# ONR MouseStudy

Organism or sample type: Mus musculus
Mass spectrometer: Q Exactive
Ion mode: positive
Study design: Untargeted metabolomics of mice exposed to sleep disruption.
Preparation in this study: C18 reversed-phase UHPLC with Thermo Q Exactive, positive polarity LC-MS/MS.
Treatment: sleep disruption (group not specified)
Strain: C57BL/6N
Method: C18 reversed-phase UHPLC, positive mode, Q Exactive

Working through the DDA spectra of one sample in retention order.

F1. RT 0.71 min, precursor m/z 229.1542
mz[70.0654]=100 (C4H8N+)
mz[72.0810]=16 (C4H10N+)
mz[84.0809]=21 (C5H10N+)
mz[86.0964]=25 (C5H12N+)
mz[98.0601]=7 (C5H8NO+)
mz[116.0705]=17 (C5H10NO2+)
mz[121.0647]=8 (C8H9O+)
mz[126.0548]=7 (C6H8NO2+)
mz[130.0863]=16 (C6H12NO2+ loss of C5H9NO)
mz[133.0316]=11
mz[140.0706]=11 (C7H10NO2+ loss of C4H11NO)
mz[183.0765]=17
mz[212.0917]=8
mz[229.1549]=37 (C11H21N2O3+ precursor)
-> C11H21N2O3+; most likely C11H20N2O3 as [M+H]+. No structure assigned.
Ranked candidates for C11H20N2O3 [M+H]+: Pro-ile, CCC(C)C(NC(=O)C1CCCN1)C(=O)O 0.18; not listed 0.82

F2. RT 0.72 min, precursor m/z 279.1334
mz[70.0654]=30 (C4H8N+)
mz[72.0812]=13 (C4H10N+)
mz[84.0809]=31 (C5H10N+)
mz[86.0964]=8 (C5H12N+)
mz[116.0706]=100 (C5H10NO2+)
mz[120.0808]=7 (C8H10N+)
mz[132.0654]=8
mz[136.0757]=94 (C8H10NO+)
mz[137.0791]=8
mz[152.0707]=10
mz[193.0974]=9
mz[261.1230]=10
mz[262.1545]=14
mz[279.1335]=75 (C14H19N2O4+ precursor)
-> C14H18N2O4, [M+H]+: tyrosyl-proline or an isomer (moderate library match). NC(Cc1ccc(O)cc1)C(=O)N1CCCC1C(=O)O

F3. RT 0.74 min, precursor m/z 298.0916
mz[84.0809]=26 (C5H10N+)
mz[192.0291]=52 (C9H6NO4+)
mz[194.0811]=18 (C10H12NO3+)
mz[218.0449]=13 (C11H8NO4+ loss of C2H8O3)
mz[221.0923]=14
mz[222.0762]=34 (C11H12NO4+ loss of C2H4O3)
mz[232.0606]=19 (C12H10NO4+ loss of CH6O3)
mz[239.1027]=15
mz[244.0603]=19 (C13H10NO4+ loss of 3 H2O)
mz[246.0763]=15
mz[262.0706]=48 (C13H12NO5+ loss of 2 H2O)
mz[264.0865]=30
mz[280.0813]=11 (C13H14NO6+ loss of H2O)
mz[298.0916]=100 (C13H16NO7+ precursor)
-> Tentative composition C13H16NO7+.

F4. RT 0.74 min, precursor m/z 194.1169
mz[58.0656]=13 (C3H8N+)
mz[84.0810]=8 (C5H10N+)
mz[126.0461]=11 (C10H6+•)
mz[133.0283]=6
mz[135.0440]=34 (C8H7O2+ loss of C3H9N)
mz[138.1007]=10
mz[139.0542]=6
mz[142.0339]=7
mz[148.1120]=61 (C10H14N+ loss of CH2O2)
mz[149.1157]=7
mz[151.0394]=6
mz[153.0545]=6
mz[177.0542]=8
mz[194.1174]=100 (C11H16NO2+ precursor)
-> C11H16NO2+; most likely C11H15NO2 as [M+H]+. No structure assigned.

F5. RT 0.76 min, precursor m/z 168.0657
mz[69.0702]=100 (C5H9+ loss of C3HNO3)
mz[70.0655]=12 (C4H8N+ loss of C4H2O3)
mz[70.0735]=6
mz[84.9598]=48
mz[95.0491]=7 (C6H7O+ loss of C2H3NO2)
mz[97.0648]=6 (C6H9O+ loss of C2HNO2)
mz[102.9703]=9
mz[112.0757]=19 (C6H10NO+ loss of C2O2)
mz[123.0440]=27 (C7H7O2+ loss of CH3NO)
mz[140.0344]=9 (C6H6NO3+ loss of C2H4)
mz[140.0706]=96 (C7H10NO2+ loss of CO)
mz[141.0551]=5 (C7H9O3+ loss of HCN)
mz[141.0740]=9
mz[168.0654]=21 (C8H10NO3+ precursor)
-> The ion is C8H10NO3+.

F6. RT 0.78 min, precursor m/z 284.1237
mz[70.0654]=22 (C4H8N+)
mz[84.0809]=35 (C5H10N+)
mz[182.0812]=15 (C9H12NO3+)
mz[188.0705]=52 (C11H10NO2+ loss of CH8N2O3)
mz[203.0813]=40 (C11H11N2O2+ loss of CH7NO3)
mz[208.0607]=38 (C10H10NO4+ loss of C2H8N2O)
mz[221.0928]=18 (C11H13N2O3+ loss of CH5NO2)
mz[222.0763]=16 (C11H12NO4+ loss of CH6N2O)
mz[225.0869]=15 (C10H13N2O4+ loss of C2H5NO)
mz[242.0332]=17
mz[249.0868]=100 (C12H13N2O4+ loss of H2O + NH3)
mz[250.0687]=25
mz[267.0975]=33 (C12H15N2O5+ loss of NH3)
mz[284.1236]=19 (C12H18N3O5+ precursor)
-> The ion is C12H18N3O5+.

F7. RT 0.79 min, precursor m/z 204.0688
mz[73.0651]=8 (C4H9O+)
mz[82.0653]=42 (C5H8N+)
mz[86.0060]=14 (C3H4NS+)
mz[86.0965]=7 (C5H12N+)
mz[86.9900]=5 (C3H3OS+)
mz[100.0392]=7 (C4H6NO2+)
mz[105.0005]=9 (C3H5O2S+ loss of C5H9NO)
mz[132.0114]=16 (C4H6NO2S+ loss of C4H8O)
mz[140.0528]=39 (C7H10NS+ loss of CH2O2 + H2O)
mz[168.1019]=5
mz[186.0583]=100 (C8H12NO2S+ loss of H2O)
mz[186.1123]=10
mz[187.0616]=11
mz[204.0689]=40 (C8H14NO3S+ precursor)
-> The ion is C8H14NO3S+. Likely class: Carboxylic acids and derivatives.

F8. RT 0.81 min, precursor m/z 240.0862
mz[70.0655]=33 (C4H8N+)
mz[84.0809]=38 (C5H10N+)
mz[86.0965]=21
mz[87.0442]=48 (C4H7O2+)
mz[116.0706]=17 (C5H10NO2+)
mz[126.0219]=29
mz[154.0496]=28 (C7H8NO3+ loss of C4H6O2)
mz[155.1177]=22
mz[166.0861]=17 (C9H12NO2+ loss of C2H2O3)
mz[178.0862]=16 (C10H12NO2+ loss of CH2O3)
mz[194.0809]=100 (C10H12NO3+ loss of CH2O2)
mz[204.0655]=47 (C11H10NO3+ loss of 2 H2O)
mz[222.0761]=39 (C11H12NO4+ loss of H2O)
mz[240.0866]=54 (C11H14NO5+ precursor)
-> The ion is C11H14NO5+.

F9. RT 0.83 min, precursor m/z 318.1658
mz[70.0655]=5 (C4H8N+)
mz[72.0809]=4 (C4H10N+)
mz[84.0445]=8 (C4H6NO+)
mz[84.0808]=10 (C5H10N+)
mz[86.0965]=100 (C5H12N+)
mz[87.0998]=5
mz[116.0703]=5 (C5H10NO2+)
mz[130.0499]=5 (C5H8NO3+)
mz[141.0650]=4 (C6H9N2O2+)
mz[158.0921]=5 (C6H12N3O2+)
mz[189.1233]=24 (C8H17N2O3+)
mz[211.0864]=23
mz[243.1335]=7 (C11H19N2O4+ loss of C2H5NO2)
mz[301.1167]=26
-> C13H24N3O6+; most likely C13H23N3O6 as [M+H]+. No structure assigned.
Ranked candidates for C13H23N3O6 [M+H]+: gamma-Glu-Leu-Gly, CC(C)CC(NC(=O)CCC(N)C(=O)O)C(=O)NCC(=O)O 0.16; not listed 0.84

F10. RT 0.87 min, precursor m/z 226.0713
mz[55.0547]=16 (C4H7+)
mz[70.0655]=56 (C4H8N+)
mz[84.0809]=23
mz[87.0442]=24 (C4H7O2+)
mz[101.0597]=20 (C5H9O2+)
mz[126.0550]=48 (C6H8NO2+)
mz[136.0757]=55 (C8H10NO+ loss of C2H2O4)
mz[140.0706]=42 (C7H10NO2+ loss of C3H2O3)
mz[152.0706]=42 (C8H10NO2+ loss of C2H2O3)
mz[165.0543]=17 (C9H9O3+ loss of CH3NO2)
mz[180.0655]=100 (C9H10NO3+ loss of CH2O2)
mz[182.0812]=44 (C9H12NO3+ loss of CO2)
mz[208.0598]=21 (C10H10NO4+ loss of H2O)
mz[226.0716]=98 (C10H12NO5+ precursor)
-> C10H12NO5+; most likely C10H11NO5 as [M+H]+. No structure assigned.

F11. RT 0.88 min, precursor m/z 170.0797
mz[72.0447]=47 (C3H6NO+ loss of C5H6O2)
mz[88.9526]=19
mz[89.0710]=92
mz[97.0648]=71 (C6H9O+ loss of C2H3NO2)
mz[100.1120]=53
mz[110.0601]=61 (C6H8NO+ loss of C2H4O2)
mz[111.0441]=60 (C6H7O2+ loss of C2H5NO)
mz[123.0440]=25 (C7H7O2+ loss of CH5NO)
mz[124.0757]=100 (C7H10NO+ loss of CH2O2)
mz[125.0598]=89 (C7H9O2+ loss of CH3NO)
mz[142.1468]=20
mz[152.0705]=83 (C8H10NO2+ loss of H2O)
mz[153.0552]=21 (C8H9O3+ loss of NH3)
mz[170.0813]=93 (C8H12NO3+ precursor)
-> The ion is C8H12NO3+.

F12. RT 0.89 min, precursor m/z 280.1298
mz[70.0655]=40 (C4H8N+)
mz[72.0811]=28 (C4H10N+)
mz[84.0810]=68 (C5H10N+)
mz[86.0966]=54 (C5H12N+)
mz[87.0554]=45 (C3H7N2O+)
mz[101.0599]=32
mz[120.0808]=80 (C8H10N+)
mz[136.0869]=31 (C7H10N3+)
mz[166.0861]=51 (C9H12NO2+)
mz[175.0863]=67 (C10H11N2O+)
mz[180.1019]=48
mz[200.0706]=100 (C12H10NO2+ loss of CH8N2O2)
mz[221.0925]=58 (C11H13N2O3+ loss of C2H5NO)
mz[246.0763]=78
-> C13H17N3O4, [M+H]+: asparaginyl-phenylalanine or an isomer (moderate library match). C(=O)(NC(Cc1ccccc1)C(=O)O)C(N)CC(N)=O

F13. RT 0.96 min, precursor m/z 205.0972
mz[118.0651]=7 (C8H8N+ loss of C3H5NO2)
mz[132.0807]=5 (C9H10N+ loss of C2H3NO2)
mz[144.0808]=12 (C10H10N+ loss of CH3NO2)
mz[146.0600]=77 (C9H8NO+ loss of C2H5NO)
mz[147.0635]=8
mz[159.0917]=8 (C10H11N2+ loss of CH2O2)
mz[170.0600]=4 (C11H8NO+ loss of H2O + NH3)
mz[188.0705]=100 (C11H10NO2+ loss of NH3)
mz[189.0740]=14
-> [M+H]+, C11H12N2O2, NC(Cc1c[nH]c2ccccc12)C(=O)O, Tryptophan [level 2] The spectrum does not separate it from O=C(O)CNCc1c[nH]c2ccccc12. Belongs to Organoheterocyclic compounds > Indoles and derivatives.

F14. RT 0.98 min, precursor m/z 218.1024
mz[70.0655]=9 (C4H8N+)
mz[84.0808]=19 (C5H10N+)
mz[87.0441]=17 (C4H7O2+)
mz[100.0757]=13 (C5H10NO+)
mz[112.0757]=100 (C6H10NO+)
mz[113.0790]=9
mz[114.0663]=15
mz[120.0805]=12 (C8H10N+ loss of CH6O5)
mz[130.0862]=25 (C6H12NO2+ loss of C3H4O3)
mz[140.0706]=15 (C7H10NO2+ loss of C2H6O3)
mz[158.0812]=57 (C7H12NO3+ loss of C2H4O2)
mz[176.0919]=65 (C7H14NO4+ loss of C2H2O)
mz[190.9534]=8
mz[194.9434]=12
-> C9H16NO5+; most likely C9H15NO5 as [M+H]+. No structure assigned.
Ranked candidates for C9H15NO5 [M+H]+: 2-acetamidoheptanedioic acid, CC(=O)NC(CCCCC(=O)O)C(=O)O (in silico) 0.12; not listed 0.88

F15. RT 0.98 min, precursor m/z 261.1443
mz[69.0702]=4
mz[84.0445]=30 (C4H6NO+)
mz[86.0965]=100 (C5H12N+)
mz[87.0998]=5
mz[130.0499]=14 (C5H8NO3+)
mz[132.1019]=64 (C6H14NO2+)
mz[133.1055]=4
mz[170.1175]=4 (C9H16NO2+ loss of C2H5NO3)
mz[198.1124]=16 (C10H16NO3+ loss of CH5NO2)
mz[244.1177]=12 (C11H18NO5+ loss of NH3)
mz[261.1446]=14 (C11H21N2O5+ precursor)
-> [M+H]+ of gamma-Glutamylleucine (C11H20N2O5); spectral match. CC(C)CC(NC(=O)CCC(N)C(=O)O)C(=O)O Isomers are not excluded.

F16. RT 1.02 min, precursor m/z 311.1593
mz[60.0449]=3 (C2H6NO+)
mz[70.0654]=2 (C4H8N+)
mz[84.0809]=22 (C5H10N+)
mz[85.0649]=2 (C5H9O+)
mz[86.0965]=6 (C5H12N+)
mz[110.0964]=2 (C7H12N+)
mz[126.0913]=6 (C7H12NO+)
mz[128.1069]=2 (C7H14NO+)
mz[130.0862]=12 (C6H12NO2+)
mz[140.0706]=24 (C7H10NO2+)
mz[154.0862]=4 (C8H12NO2+)
mz[224.1281]=2 (C12H18NO3+ loss of C3H5NO2)
mz[269.1492]=5 (C13H21N2O4+ loss of C2H2O)
mz[311.1594]=100 (C15H23N2O5+ precursor)
-> C15H23N2O5+; most likely C15H22N2O5 as [M+H]+. No structure assigned. Likely class: Carboxylic acids and derivatives.
Ranked candidates for C15H22N2O5 [M+H]+: COc1cn(CCCCC(NC(C)=O)C(=O)O)c(C)cc1=O (in silico) 0.07; CCc1c(O)c(=O)ccn1CCCCC(NC(C)=O)C(=O)O (in silico) 0.03; not listed 0.90

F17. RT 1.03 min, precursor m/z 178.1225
mz[58.0656]=19 (C3H8N+)
mz[59.0734]=2
mz[91.0542]=11 (C7H7+ loss of C4H9NO)
mz[119.0491]=47 (C8H7O+ loss of C3H9N)
mz[120.0525]=4
mz[128.9506]=3
mz[146.9610]=3
mz[178.1226]=100 (C11H16NO+ precursor)
-> The ion is C11H16NO+. Likely class: Benzene and substituted derivatives.
Ranked candidates for C11H16NO [M]+: (3-formylphenyl)methyl-trimethylazanium, C[N+](C)(C)Cc1cccc(C=O)c1 0.34; (2-formylphenyl)methyl-trimethylazanium, C[N+](C)(C)Cc1ccccc1C=O 0.27; trimethyl(phenacyl)azanium, C[N+](C)(C)CC(=O)c1ccccc1 0.16; (4-formylphenyl)methyl-trimethylazanium, C[N+](C)(C)Cc1ccc(C=O)cc1 0.04; not listed 0.19

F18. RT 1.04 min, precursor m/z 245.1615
mz[84.0809]=4 (C5H10N+)
mz[86.0965]=13 (C5H12N+)
mz[114.0662]=100 (C4H8N3O+)
mz[115.0697]=3
mz[132.1019]=4
mz[182.0633]=9
mz[197.0920]=7
mz[210.0582]=6
mz[228.0688]=17
mz[245.1609]=18 (C10H21N4O3+ precursor)
-> C10H21N4O3+; most likely C10H20N4O3 as [M+H]+. No structure assigned. Likely class: Carboxylic acids and derivatives.
Ranked candidates for C10H20N4O3 [M+H]+: CCC(C)C(NC(=O)CN(C)C(=N)N)C(=O)O 0.16; CC(C)CC(NC(=O)CN(C)C(=N)N)C(=O)O 0.11; not listed 0.73

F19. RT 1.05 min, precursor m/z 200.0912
mz[74.0967]=9
mz[82.0653]=6 (C5H8N+)
mz[84.0809]=9 (C5H10N+)
mz[114.0662]=47
mz[126.0912]=21 (C7H12NO+ loss of C2H2O3)
mz[128.9506]=9
mz[137.0961]=11
mz[146.9613]=8
mz[154.0862]=100 (C8H12NO2+ loss of CH2O2)
mz[155.0705]=7 (C8H11O3+ loss of CH3NO)
mz[155.0902]=9
mz[165.0911]=6
mz[182.0807]=6 (C9H12NO3+ loss of H2O)
mz[200.0912]=18 (C9H14NO4+ precursor)
-> The ion is C9H14NO4+.
Ranked candidates for C9H13NO4 [M+H]+: 1-(2-oxopropanoyl)piperidine-2-carboxylic acid, CC(=O)C(=O)N1CCCCC1C(=O)O 0.14; not listed 0.86

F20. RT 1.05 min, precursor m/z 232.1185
mz[70.0654]=20 (C4H8N+)
mz[72.0810]=52 (C4H10N+)
mz[74.0602]=30 (C3H8NO+)
mz[84.0809]=49 (C5H10N+)
mz[84.9598]=26
mz[86.0965]=70 (C5H12N+)
mz[114.0370]=18
mz[132.1018]=19 (C6H14NO2+)
mz[133.0757]=43
mz[158.1176]=34 (C8H16NO2+ loss of C2H2O3)
mz[169.0973]=23
mz[186.1124]=100 (C9H16NO3+ loss of CH2O2)
mz[213.0687]=20
mz[232.1172]=28 (C10H18NO5+ precursor)
-> C10H18NO5+; most likely C10H17NO5 as [M+H]+. No structure assigned. Likely class: Carboxylic acids and derivatives.

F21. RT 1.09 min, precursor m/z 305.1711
mz[70.0654]=16 (C4H8N+)
mz[72.0810]=10 (C4H10N+)
mz[74.0602]=10 (C3H8NO+)
mz[84.0808]=21 (C5H10N+)
mz[86.0964]=26 (C5H12N+)
mz[100.0757]=100 (C5H10NO+)
mz[116.0706]=17 (C5H10NO2+)
mz[132.1019]=15 (C6H14NO2+)
mz[145.0971]=25
mz[146.0811]=79 (C6H12NO3+)
mz[173.0922]=18 (C7H13N2O3+)
mz[212.1395]=9
mz[259.1648]=34 (C12H23N2O4+ loss of CH2O2)
mz[287.1593]=10 (C13H23N2O5+ loss of H2O)
-> C13H25N2O6+; most likely C13H24N2O6 as [M+H]+. No structure assigned. Likely class: Carboxylic acids and derivatives.
Ranked candidates for C13H24N2O6 [M+H]+: CCC(C)C(NC(=O)C(NC(C)C(=O)O)C(C)O)C(=O)O (in silico) 0.05; CCC(C)C(NC(=O)C(C)NC(C(=O)O)C(C)O)C(=O)O (in silico) 0.05; not listed 0.90

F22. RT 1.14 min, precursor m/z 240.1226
mz[55.0547]=13 (C4H7+)
mz[59.0495]=3 (C3H7O+)
mz[70.0655]=2
mz[83.0493]=7 (C5H7O+)
mz[84.0808]=3 (C5H10N+)
mz[101.0597]=20 (C5H9O2+)
mz[125.0469]=3
mz[140.0705]=56 (C7H10NO2+)
mz[141.0741]=4
mz[194.0806]=2
mz[198.0753]=2
mz[240.1227]=100 (C12H18NO4+ precursor)
-> The ion is C12H18NO4+.
Ranked candidates for C12H17NO4 [M+H]+: CCc1c(O)c(=O)ccn1CCCCC(=O)O (in silico) 0.17; not listed 0.83

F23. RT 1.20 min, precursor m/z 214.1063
mz[70.0655]=25 (C4H8N+)
mz[84.0810]=36 (C5H10N+)
mz[84.9599]=25
mz[122.0600]=41 (C7H8NO+ loss of C3H8O3)
mz[137.0597]=22 (C8H9O2+ loss of C2H7NO2)
mz[140.0704]=100 (C7H10NO2+ loss of C3H6O2)
mz[151.0753]=29 (C9H11O2+ loss of CH5NO2)
mz[154.0864]=32 (C8H12NO2+ loss of C2H4O2)
mz[155.0704]=40 (C8H11O3+ loss of C2H5NO)
mz[168.1014]=28 (C9H14NO2+ loss of CH2O2)
mz[169.0428]=67
mz[182.0809]=23 (C9H12NO3+ loss of CH4O)
mz[196.0968]=46 (C10H14NO3+ loss of H2O)
mz[214.1069]=77 (C10H16NO4+ precursor)
-> The ion is C10H16NO4+.
Ranked candidates for C10H12O4 [M+NH4]+: Cantharidin, CC12C(=O)OC(=O)C1(C)C1CCC2O1 0.11; not listed 0.89

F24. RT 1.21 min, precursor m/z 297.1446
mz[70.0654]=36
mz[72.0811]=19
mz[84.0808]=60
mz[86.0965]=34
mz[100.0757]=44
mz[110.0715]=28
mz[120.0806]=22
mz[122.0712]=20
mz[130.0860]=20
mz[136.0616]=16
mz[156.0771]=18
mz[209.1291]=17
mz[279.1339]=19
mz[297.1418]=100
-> No confident match or formula.

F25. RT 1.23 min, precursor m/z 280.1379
mz[70.0655]=26 (C4H8N+)
mz[72.0810]=100 (C4H10N+)
mz[83.0494]=17 (C5H7O+)
mz[84.0808]=45 (C5H10N+)
mz[86.0965]=29 (C5H12N+)
mz[87.0440]=20 (C4H7O2+)
mz[114.0661]=28
mz[116.0704]=21 (C5H10NO2+)
mz[117.0547]=24 (C5H9O3+)
mz[118.0862]=34 (C5H12NO2+)
mz[162.0762]=23 (C6H12NO4+)
mz[195.1133]=25
mz[234.1338]=30 (C10H20NO5+ loss of CH2O2)
mz[262.1272]=19 (C11H20NO6+ loss of H2O)
-> C11H22NO7+; most likely C11H21NO7 as [M+H]+. No structure assigned. Likely class: Carboxylic acids and derivatives.

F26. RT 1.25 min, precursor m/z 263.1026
mz[70.0655]=57 (C4H8N+)
mz[72.0811]=34 (C4H10N+)
mz[84.0808]=42 (C5H10N+)
mz[86.0965]=92
mz[160.0753]=38 (C10H10NO+)
mz[182.0601]=21 (C12H8NO+ loss of CH7NO3)
mz[198.1490]=18
mz[202.0856]=100 (C12H12NO2+ loss of CH3NO2)
mz[216.1591]=47
mz[228.0656]=22 (C13H10NO3+ loss of H2O + NH3)
mz[231.0750]=20 (C12H11N2O3+ loss of CH4O)
mz[246.0757]=61 (C13H12NO4+ loss of NH3)
mz[246.0982]=28 (C13H14N2O3+•)
mz[263.1028]=45 (C13H15N2O4+ precursor)
-> C13H15N2O4+; most likely C13H14N2O4 as [M+H]+. No structure assigned.

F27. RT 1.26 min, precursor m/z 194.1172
mz[58.0656]=17 (C3H8N+)
mz[84.0809]=4 (C5H10N+)
mz[93.0699]=2 (C7H9+)
mz[105.0697]=4 (C8H9+ loss of C3H7NO2)
mz[107.0491]=4 (C7H7O+ loss of C4H9NO)
mz[135.0439]=49 (C8H7O2+ loss of C3H9N)
mz[136.0473]=5
mz[141.9701]=3
mz[142.9782]=2
mz[145.0282]=5
mz[170.9733]=3
mz[176.0699]=3
mz[177.0543]=7
mz[194.1174]=100 (C11H16NO2+ precursor)
-> The ion is C11H16NO2+.
Ranked candidates for C11H16NO2 [M]+: (4-carboxyphenyl)methyl-trimethylazanium, C[N+](C)(C)Cc1ccc(C(=O)O)cc1 0.30; (3-carboxyphenyl)methyl-trimethylazanium, C[N+](C)(C)Cc1cccc(C(=O)O)c1 0.04; not listed 0.66

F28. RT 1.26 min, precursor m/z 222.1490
mz[55.0548]=10 (C4H7+)
mz[58.0656]=27 (C3H8N+)
mz[84.0809]=10 (C5H10N+)
mz[90.9765]=8
mz[91.0543]=8 (C7H7+)
mz[101.0598]=17 (C5H9O2+)
mz[119.0492]=25 (C8H7O+)
mz[122.0964]=50 (C8H12N+)
mz[135.0439]=9 (C8H7O2+ loss of C5H13N)
mz[137.0462]=7 (C7H7NO2+•)
mz[163.0391]=16
mz[177.0533]=6
mz[178.1228]=23 (C11H16NO+ loss of C2H4O)
mz[222.1487]=100 (C13H20NO2+ precursor)
-> The ion is C13H20NO2+.

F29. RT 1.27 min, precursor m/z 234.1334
mz[70.0654]=23 (C4H8N+)
mz[74.0603]=15 (C3H8NO+)
mz[81.0700]=13 (C6H9+)
mz[84.0809]=31 (C5H10N+)
mz[84.9598]=14
mz[86.0966]=19 (C5H12N+)
mz[90.0549]=100 (C3H8NO2+)
mz[109.0645]=18 (C7H9O+)
mz[116.0340]=13 (C4H6NO3+)
mz[147.0441]=50
mz[181.0854]=14 (C10H13O3+ loss of 2 H2O + NH3)
mz[198.1124]=36 (C10H16NO3+ loss of 2 H2O)
mz[216.1234]=23 (C10H18NO4+ loss of H2O)
mz[234.1322]=27 (C10H20NO5+ precursor)
-> C10H20NO5+; most likely C10H19NO5 as [M+H]+. No structure assigned.
Ranked candidates for C10H19NO5 [M+H]+: CC(O)C(C)(C)C(O)C(=O)NCCC(=O)O 0.45; not listed 0.55

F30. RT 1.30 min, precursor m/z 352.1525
mz[70.0655]=11 (C4H8N+)
mz[72.0811]=15 (C4H10N+)
mz[84.0444]=13 (C4H6NO+)
mz[84.0809]=33 (C5H10N+)
mz[86.0966]=9 (C5H12N+)
mz[110.0715]=7 (C5H8N3+)
mz[116.0708]=9 (C5H10NO2+)
mz[120.0808]=100 (C8H10N+)
mz[130.0864]=13 (C6H12NO2+)
mz[143.1180]=7 (C7H15N2O+)
mz[156.0772]=9 (C6H10N3O2+)
mz[164.0711]=6 (C9H10NO2+)
mz[223.1079]=19 (C11H15N2O3+)
mz[293.1490]=15 (C15H21N2O4+ loss of CHNO2)
-> C16H22N3O6+; most likely C16H21N3O6 as [M+H]+. No structure assigned. Likely class: Carboxylic acids and derivatives.
Ranked candidates for C16H21N3O6 [M+H]+: NC(CCC(=O)NC(Cc1ccccc1)C(=O)NCC(=O)O)C(=O)O (in silico) 0.20; Glu-Phe-Gly, NC(CCC(=O)O)C(=O)NC(Cc1ccccc1)C(=O)NCC(=O)O 0.04; Gly-Phe-Glu, NCC(=O)NC(Cc1ccccc1)C(=O)NC(CCC(=O)O)C(=O)O 0.03; not listed 0.73

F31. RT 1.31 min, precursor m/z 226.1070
mz[70.0654]=3 (C4H8N+)
mz[72.0810]=4 (C4H10N+)
mz[84.0808]=8 (C5H10N+)
mz[126.0550]=7 (C6H8NO2+)
mz[134.0965]=8 (C9H12N+ loss of C2H4O4)
mz[135.0800]=4 (C9H11O+ loss of C2H5NO3)
mz[161.1075]=7
mz[180.1015]=69 (C10H14NO2+ loss of CH2O2)
mz[181.1049]=8
mz[181.1447]=20
mz[207.1145]=4
mz[208.0947]=5
mz[210.0761]=3 (C10H12NO4+ loss of CH4)
mz[226.1071]=100 (C11H16NO4+ precursor)
-> C11H16NO4+; most likely C11H15NO4 as [M+H]+. No structure assigned.

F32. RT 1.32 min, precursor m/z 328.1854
mz[70.0655]=34 (C4H8N+)
mz[72.0811]=13 (C4H10N+)
mz[84.0809]=40 (C5H10N+)
mz[86.0966]=20 (C5H12N+)
mz[95.0603]=13 (C5H7N2+)
mz[110.0713]=37 (C5H8N3+)
mz[116.0704]=28 (C5H10NO2+)
mz[130.0861]=11 (C6H12NO2+)
mz[137.0601]=19 (C8H9O2+)
mz[147.0439]=11 (C9H7O2+)
mz[156.0766]=14 (C6H10N3O2+)
mz[179.0702]=11 (C10H11O3+)
mz[282.1804]=42 (C14H24N3O3+ loss of CH2O2)
mz[328.1866]=100 (C15H26N3O5+ precursor)
-> C15H26N3O5+; most likely C15H25N3O5 as [M+H]+. No structure assigned. Likely class: Carboxylic acids and derivatives.
Ranked candidates for C15H25N3O5 [M+H]+: O=C(CCCCCCC(O)CO)NC(Cc1cnc[nH]1)C(=O)O (in silico) 0.11; not listed 0.89

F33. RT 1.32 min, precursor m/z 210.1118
mz[69.0703]=9 (C5H9+)
mz[70.0654]=4 (C4H8N+)
mz[84.0807]=8 (C5H10N+)
mz[86.0963]=5 (C5H12N+)
mz[93.0699]=5 (C7H9+)
mz[96.0443]=74 (C5H6NO+)
mz[97.0477]=4
mz[109.0646]=4 (C7H9O+)
mz[125.0959]=4 (C8H13O+ loss of C3H3NO2)
mz[133.1009]=5
mz[149.0596]=6 (C9H9O2+ loss of C2H7NO)
mz[152.0061]=6
mz[168.0767]=5
mz[210.1122]=100 (C11H16NO3+ precursor)
-> The ion is C11H16NO3+.
Ranked candidates for C11H15NO3 [M+H]+: CCC(C)C(C(=O)O)n1ccccc1=O (in silico) 0.15; 2-(2-formylpyrrol-1-yl)-3-methylpentanoic acid, CCC(C)C(C(=O)O)n1cccc1C=O 0.05; not listed 0.80
